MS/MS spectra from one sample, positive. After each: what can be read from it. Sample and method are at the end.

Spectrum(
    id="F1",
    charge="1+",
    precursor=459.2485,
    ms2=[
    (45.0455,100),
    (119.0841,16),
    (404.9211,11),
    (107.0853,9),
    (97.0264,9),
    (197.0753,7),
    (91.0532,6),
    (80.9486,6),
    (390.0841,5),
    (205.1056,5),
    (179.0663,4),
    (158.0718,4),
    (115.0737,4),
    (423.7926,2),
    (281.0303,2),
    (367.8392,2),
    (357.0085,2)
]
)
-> Unassigned.

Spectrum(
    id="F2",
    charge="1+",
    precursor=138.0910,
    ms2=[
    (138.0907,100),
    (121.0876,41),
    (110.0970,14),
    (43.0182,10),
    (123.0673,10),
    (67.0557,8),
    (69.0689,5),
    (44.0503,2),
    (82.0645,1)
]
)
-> The ion is C8H12NO+. (p = 0.99).
Chance of each structure: 2,4,6-Trimethylpyridine 1-oxide, Cc1cc(C)[n+]([O-])c(C)c1 as [M+H]+ 17%; 1-hydroxy-3,4,5-trimethylpyridin-1-ium, Cc1c[n+](O)cc(C)c1C as [M]+ 9%; 1-hydroxy-2,3,4-trimethylpyridin-1-ium, Cc1cc[n+](O)c(C)c1C as [M]+ 9%; 1-hydroxy-2,3,6-trimethylpyridin-1-ium, Cc1ccc(C)[n+](O)c1C as [M]+ 8%; 2,4,5-trimethyl-1-oxidopyridin-1-ium, Cc1cc(C)[n+]([O-])cc1C as [M+H]+ 4%; not listed 53%
Peaks: m/z 138.0907 precursor; m/z 123.0673 C7H9NO+•; m/z 121.0876 C8H11N+•; m/z 110.0970 C7H12N+ loss of CO; m/z 69.0689 C5H9+ loss of C3H3NO; m/z 44.0503 C2H6N+ loss of C6H6O; m/z 43.0182 C2H3O+ loss of C6H9N

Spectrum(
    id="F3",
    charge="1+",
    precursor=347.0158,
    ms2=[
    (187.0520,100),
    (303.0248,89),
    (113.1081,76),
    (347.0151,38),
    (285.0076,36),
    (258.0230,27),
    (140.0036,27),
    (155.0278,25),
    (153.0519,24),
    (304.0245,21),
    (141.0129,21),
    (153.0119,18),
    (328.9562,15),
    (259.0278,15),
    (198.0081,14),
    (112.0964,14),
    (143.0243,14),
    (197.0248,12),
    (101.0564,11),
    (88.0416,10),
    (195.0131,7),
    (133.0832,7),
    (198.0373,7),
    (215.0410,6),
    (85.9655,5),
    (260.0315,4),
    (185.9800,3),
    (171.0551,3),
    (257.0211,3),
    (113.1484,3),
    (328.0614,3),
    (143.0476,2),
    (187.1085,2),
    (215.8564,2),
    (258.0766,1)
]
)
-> Not annotated.

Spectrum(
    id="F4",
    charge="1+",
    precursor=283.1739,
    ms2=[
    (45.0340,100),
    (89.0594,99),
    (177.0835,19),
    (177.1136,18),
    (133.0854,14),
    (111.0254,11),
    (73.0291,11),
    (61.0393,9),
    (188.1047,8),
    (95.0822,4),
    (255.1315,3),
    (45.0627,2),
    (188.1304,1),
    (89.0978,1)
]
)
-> Hexaethylene glycol, OCCOCCOCCOCCOCCOCCO; C12H26O7, [M+H]+. No standard was run. (p = 0.94).
Chance of each structure for C12H26O7 [M+H]+: Hexaethylene glycol, OCCOCCOCCOCCOCCOCCO 94%; not listed 6%
Peaks: m/z 133.0854 C6H13O3+ from *CCOCCOCCO; m/z 89.0594 C4H9O2+ from *CCOCCO; m/z 73.0291 C3H5O2+; m/z 45.0340 C2H5O+

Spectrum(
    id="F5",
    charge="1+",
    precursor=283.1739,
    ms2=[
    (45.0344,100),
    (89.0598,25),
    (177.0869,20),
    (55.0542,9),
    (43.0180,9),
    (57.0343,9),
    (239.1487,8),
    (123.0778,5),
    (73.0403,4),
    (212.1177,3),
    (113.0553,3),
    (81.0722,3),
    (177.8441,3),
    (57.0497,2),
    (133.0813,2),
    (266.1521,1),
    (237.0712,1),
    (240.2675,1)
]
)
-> Hexaethylene glycol, OCCOCCOCCOCCOCCOCCO; C12H26O7, [M+H]+. No standard was run. Likely class: Organooxygen compounds. (p = 0.92).
Chance of each structure for C12H26O7 [M+H]+: Hexaethylene glycol, OCCOCCOCCOCCOCCOCCO 92%; not listed 8%
Peaks: m/z 239.1487 C10H23O6+ loss of C2H4O; m/z 89.0598 C4H9O2+ from *CCOCCO; m/z 57.0343 C3H5O+; m/z 55.0542 C4H7+; m/z 45.0344 C2H5O+; m/z 43.0180 C2H3O+

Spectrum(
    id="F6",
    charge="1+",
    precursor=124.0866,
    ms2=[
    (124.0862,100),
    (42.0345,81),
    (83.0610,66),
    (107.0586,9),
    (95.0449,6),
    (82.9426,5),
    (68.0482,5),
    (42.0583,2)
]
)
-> The ion is C6H10N3+. (p = 1.00).
Peaks: m/z 124.0862 precursor; m/z 83.0610 C4H7N2+ loss of C2H3N; m/z 42.0345 C2H4N+ loss of C4H6N2

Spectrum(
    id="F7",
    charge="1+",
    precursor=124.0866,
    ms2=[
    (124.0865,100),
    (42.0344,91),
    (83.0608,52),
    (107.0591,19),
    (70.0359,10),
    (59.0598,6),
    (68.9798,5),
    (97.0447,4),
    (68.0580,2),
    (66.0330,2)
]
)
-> The ion is C6H10N3+. (p = 1.00).
Peaks: m/z 124.0865 precursor; m/z 83.0608 C4H7N2+ loss of C2H3N; m/z 59.0598 C2H7N2+ loss of C4H3N; m/z 42.0344 C2H4N+ loss of C4H6N2

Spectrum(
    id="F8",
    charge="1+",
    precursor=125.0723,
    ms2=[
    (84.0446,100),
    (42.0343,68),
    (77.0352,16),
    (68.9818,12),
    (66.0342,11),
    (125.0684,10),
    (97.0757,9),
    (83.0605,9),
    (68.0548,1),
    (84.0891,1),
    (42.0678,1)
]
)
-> The ion is C6H9N2O+. (p = 0.91).
Peaks: m/z 97.0757 C5H9N2+ loss of CO; m/z 84.0446 C4H6NO+ loss of C2H3N; m/z 83.0605 C4H7N2+ loss of C2H2O; m/z 66.0342 C4H4N+ loss of C2H5NO; m/z 42.0343 C2H4N+ loss of C4H5NO

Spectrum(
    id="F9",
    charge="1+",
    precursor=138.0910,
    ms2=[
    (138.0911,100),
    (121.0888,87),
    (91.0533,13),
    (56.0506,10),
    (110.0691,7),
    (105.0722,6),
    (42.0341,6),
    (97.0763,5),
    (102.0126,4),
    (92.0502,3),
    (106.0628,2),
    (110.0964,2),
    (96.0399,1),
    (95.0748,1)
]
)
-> The ion is C8H12NO+. (p = 0.97).
Chance of each structure: 1-hydroxy-3,4,5-trimethylpyridin-1-ium, Cc1c[n+](O)cc(C)c1C as [M]+ 13%; 1-hydroxy-2,3,6-trimethylpyridin-1-ium, Cc1ccc(C)[n+](O)c1C as [M]+ 10%; 2,4,6-Trimethylpyridine 1-oxide, Cc1cc(C)[n+]([O-])c(C)c1 as [M+H]+ 6%; 1-hydroxy-2,4,5-trimethylpyridin-1-ium, Cc1cc(C)[n+](O)cc1C as [M]+ 4%; 2,3,5-trimethyl-1-oxidopyridin-1-ium, Cc1cc(C)c(C)[n+]([O-])c1 as [M+H]+ 4%; not listed 63%
Peaks: m/z 138.0911 precursor; m/z 121.0888 C8H11N+•; m/z 91.0533 C7H7+ loss of CH5NO; m/z 42.0341 C2H4N+ loss of C6H8O

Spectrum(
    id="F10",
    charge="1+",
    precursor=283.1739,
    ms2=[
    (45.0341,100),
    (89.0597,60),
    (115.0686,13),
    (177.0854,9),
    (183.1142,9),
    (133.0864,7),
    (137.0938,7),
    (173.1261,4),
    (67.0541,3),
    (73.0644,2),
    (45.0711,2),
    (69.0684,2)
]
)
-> Hexaethylene glycol, OCCOCCOCCOCCOCCOCCO; C12H26O7, [M+H]+. No standard was run. Likely class: Organooxygen compounds. (p = 0.94).
Chance of each structure for C12H26O7 [M+H]+: Hexaethylene glycol, OCCOCCOCCOCCOCCOCCO 94%; not listed 6%
Peaks: m/z 133.0864 C6H13O3+ from *CCOCCOCCO; m/z 89.0597 C4H9O2+ from *CCOCCO; m/z 45.0341 C2H5O+

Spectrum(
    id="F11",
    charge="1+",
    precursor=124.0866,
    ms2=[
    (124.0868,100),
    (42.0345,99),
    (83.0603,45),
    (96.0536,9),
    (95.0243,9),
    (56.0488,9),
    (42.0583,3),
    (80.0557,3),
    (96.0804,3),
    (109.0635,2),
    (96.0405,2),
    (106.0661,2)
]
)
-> The ion is C6H10N3+. (p = 1.00).
Peaks: m/z 124.0868 precursor; m/z 83.0603 C4H7N2+ loss of C2H3N; m/z 56.0488 C3H6N+ loss of C3H4N2; m/z 42.0345 C2H4N+ loss of C4H6N2

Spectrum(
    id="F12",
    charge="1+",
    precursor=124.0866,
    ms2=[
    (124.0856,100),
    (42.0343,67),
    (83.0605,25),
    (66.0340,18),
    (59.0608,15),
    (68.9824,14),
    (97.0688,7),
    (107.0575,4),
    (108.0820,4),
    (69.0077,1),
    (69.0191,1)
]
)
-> The ion is C6H10N3+. (p = 1.00).
Peaks: m/z 124.0856 precursor; m/z 83.0605 C4H7N2+ loss of C2H3N; m/z 66.0340 C4H4N+ loss of C2H6N2; m/z 59.0608 C2H7N2+ loss of C4H3N; m/z 42.0343 C2H4N+ loss of C4H6N2

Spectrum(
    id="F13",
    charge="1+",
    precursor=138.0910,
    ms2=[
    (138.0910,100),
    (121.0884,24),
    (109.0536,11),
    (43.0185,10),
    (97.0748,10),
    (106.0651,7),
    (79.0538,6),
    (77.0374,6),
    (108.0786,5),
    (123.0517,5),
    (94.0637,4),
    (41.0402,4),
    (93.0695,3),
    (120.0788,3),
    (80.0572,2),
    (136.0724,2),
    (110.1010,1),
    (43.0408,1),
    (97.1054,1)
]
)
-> Likely formula C8H11NO ([M+H]+, ion C8H12NO+). (p = 0.96).
Chance of each structure for C8H11NO [M+H]+: ON=C1CCC2=C1CCC2 11%; N-ethyl-N-phenylhydroxylamine, CCN(O)c1ccccc1 4%; N-(2-cyclohexa-1,5-dien-1-ylethylidene)hydroxylamine, ON=CCC1=CCCC=C1 4%; not listed 81%
Peaks: m/z 138.0910 precursor; m/z 121.0884 C8H11N+•; m/z 106.0651 C7H8N+ loss of CH4O; m/z 93.0695 C7H9+ loss of CH3NO; m/z 79.0538 C6H7+ loss of C2H5NO; m/z 43.0185 C2H3O+ loss of C6H9N

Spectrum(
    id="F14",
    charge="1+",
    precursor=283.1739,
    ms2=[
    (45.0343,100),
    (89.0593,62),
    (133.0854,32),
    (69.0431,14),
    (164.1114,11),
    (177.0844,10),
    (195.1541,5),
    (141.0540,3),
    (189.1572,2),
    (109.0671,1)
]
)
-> Hexaethylene glycol, OCCOCCOCCOCCOCCOCCO; C12H26O7, [M+H]+. No standard was run. Likely class: Organooxygen compounds. (p = 0.95).
Chance of each structure for C12H26O7 [M+H]+: Hexaethylene glycol, OCCOCCOCCOCCOCCOCCO 95%; not listed 5%
Peaks: m/z 133.0854 C6H13O3+ from *CCOCCOCCO; m/z 89.0593 C4H9O2+ from *CCOCCO; m/z 45.0343 C2H5O+

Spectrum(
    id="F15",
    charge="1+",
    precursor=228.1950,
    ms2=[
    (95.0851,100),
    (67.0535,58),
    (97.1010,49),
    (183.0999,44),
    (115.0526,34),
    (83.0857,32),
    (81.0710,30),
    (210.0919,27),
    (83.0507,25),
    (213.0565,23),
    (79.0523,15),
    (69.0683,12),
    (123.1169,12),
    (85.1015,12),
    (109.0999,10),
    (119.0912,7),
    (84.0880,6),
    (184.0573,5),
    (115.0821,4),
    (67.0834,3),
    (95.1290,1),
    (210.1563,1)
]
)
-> The ion is C13H26NO2+. (p = 0.97).
Peaks: m/z 123.1169 C9H15+; m/z 97.1010 C7H13+; m/z 95.0851 C7H11+; m/z 85.1015 C6H13+; m/z 83.0857 C6H11+; m/z 67.0535 C5H7+

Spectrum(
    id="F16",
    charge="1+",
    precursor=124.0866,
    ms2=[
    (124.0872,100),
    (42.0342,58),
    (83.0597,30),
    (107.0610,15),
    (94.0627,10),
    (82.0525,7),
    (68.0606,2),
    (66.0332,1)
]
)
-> The ion is C6H10N3+. (p = 1.00).
Peaks: m/z 124.0872 precursor; m/z 107.0610 C6H7N2+ loss of NH3; m/z 83.0597 C4H7N2+ loss of C2H3N; m/z 42.0342 C2H4N+ loss of C4H6N2

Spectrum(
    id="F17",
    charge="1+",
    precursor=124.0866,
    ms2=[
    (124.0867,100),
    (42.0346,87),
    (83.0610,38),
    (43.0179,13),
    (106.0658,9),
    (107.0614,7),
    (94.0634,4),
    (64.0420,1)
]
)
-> The ion is C6H10N3+. (p = 1.00).
Peaks: m/z 124.0867 precursor; m/z 83.0610 C4H7N2+ loss of C2H3N; m/z 42.0346 C2H4N+ loss of C4H6N2

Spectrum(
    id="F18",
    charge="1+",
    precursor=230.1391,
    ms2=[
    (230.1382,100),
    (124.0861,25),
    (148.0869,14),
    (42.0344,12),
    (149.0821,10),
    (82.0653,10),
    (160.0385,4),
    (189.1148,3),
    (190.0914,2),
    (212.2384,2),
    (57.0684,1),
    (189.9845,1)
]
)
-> The ion is C12H16N5+. Likely class: Diazines. (p = 0.94).
Peaks: m/z 230.1382 precursor; m/z 149.0821 C7H9N4+ loss of C5H7N; m/z 148.0869 C8H10N3+ loss of C4H6N2; m/z 124.0861 C6H10N3+; m/z 82.0653 C5H8N+; m/z 42.0344 C2H4N+

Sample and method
Organism: Homo sapiens
Mass spectrometer: 6545 Q-TOF LC/MS
Dataset: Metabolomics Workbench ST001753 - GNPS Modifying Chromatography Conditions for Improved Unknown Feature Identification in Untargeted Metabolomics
